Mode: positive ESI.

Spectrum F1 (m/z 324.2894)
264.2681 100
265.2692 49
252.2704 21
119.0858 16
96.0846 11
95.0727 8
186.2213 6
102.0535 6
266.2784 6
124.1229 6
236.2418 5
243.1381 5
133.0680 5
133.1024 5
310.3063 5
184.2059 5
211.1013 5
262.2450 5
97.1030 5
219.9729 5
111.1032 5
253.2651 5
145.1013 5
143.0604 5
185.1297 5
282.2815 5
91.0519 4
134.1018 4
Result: The ion is C20H38NO2+. Estimated probability 0.95. Elutes at 405 s.
Assigned peaks: 264.2681 C18H34N+; 186.2213 C12H28N+; 184.2059 C12H26N+; 145.1013 C11H13+; 119.0858 C9H11+

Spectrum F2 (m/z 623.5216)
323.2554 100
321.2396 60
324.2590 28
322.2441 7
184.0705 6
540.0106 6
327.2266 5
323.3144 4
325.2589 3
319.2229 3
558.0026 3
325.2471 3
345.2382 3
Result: The ion is C36H72NaO6+. Estimated probability 0.94. Elutes at 417 s.
Assigned peaks: 323.2554 C18H36NaO3+; 321.2396 C18H34NaO3+

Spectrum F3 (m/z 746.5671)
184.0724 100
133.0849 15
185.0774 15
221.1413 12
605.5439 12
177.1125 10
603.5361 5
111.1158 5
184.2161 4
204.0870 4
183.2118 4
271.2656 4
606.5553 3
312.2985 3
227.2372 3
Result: The ion is C41H81NO8P+. Estimated probability 0.97. Elutes at 431 s.
Assigned peaks: 603.5361 C39H71O4+; 204.0870 C8H14NO5+; 184.0724 C5H15NO4P+; 111.1158 C8H15+

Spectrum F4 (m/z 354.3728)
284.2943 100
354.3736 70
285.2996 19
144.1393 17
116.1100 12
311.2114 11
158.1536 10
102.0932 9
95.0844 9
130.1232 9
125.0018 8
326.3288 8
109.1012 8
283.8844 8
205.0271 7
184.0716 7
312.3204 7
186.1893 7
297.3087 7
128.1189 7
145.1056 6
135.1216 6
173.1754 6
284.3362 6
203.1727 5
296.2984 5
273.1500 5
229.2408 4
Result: Ion C23H48NO+, likely [M+H]+ of C23H47NO; structure open. Class: Fatty Acyls. Estimated probability 0.94. Elutes at 567 s.
Assigned peaks: 354.3736 C23H48NO+ (precursor); 284.2943 C18H38NO+; 158.1536 C9H20NO+; 130.1232 C7H16NO+; 109.1012 C8H13+; 95.0844 C7H11+
Structure candidates for C23H47NO [M+H]+, most likely first: 0.10 amylamine-C18:0, CCCCCCCCCCCCCCCCCC(=O)NCCCCC; 0.08 N-(3-methylbutyl)octadecanamide, CCCCCCCCCCCCCCCCCC(=O)NCCC(C)C; 0.82 something else

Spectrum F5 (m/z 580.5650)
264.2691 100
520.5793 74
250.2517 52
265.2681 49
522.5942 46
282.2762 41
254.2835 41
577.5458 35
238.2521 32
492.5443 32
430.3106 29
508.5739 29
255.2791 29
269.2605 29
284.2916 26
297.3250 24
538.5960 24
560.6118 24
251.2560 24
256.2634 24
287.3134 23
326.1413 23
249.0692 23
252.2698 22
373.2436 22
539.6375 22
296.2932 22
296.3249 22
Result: Lipid: Cer 37:1;O2 (C37H73NO3, [M+H]+). Elutes at 774 s.
Assigned peaks: 296.2932 C19H38NO+; 264.2691 C18H34N+; 256.2634 C16H34NO+; 254.2835 C17H36N+; 252.2698 C17H34N+; 250.2517 C17H32N+; 238.2521 C16H32N+

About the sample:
Study organism: Pseudomonas aeruginosa group
Instrument: maXis
Setting: pH 6.5
Material: sputum culture in artificial CF medium
Health: cystic fibrosis
Title: WinCF pH Experiments
MassIVE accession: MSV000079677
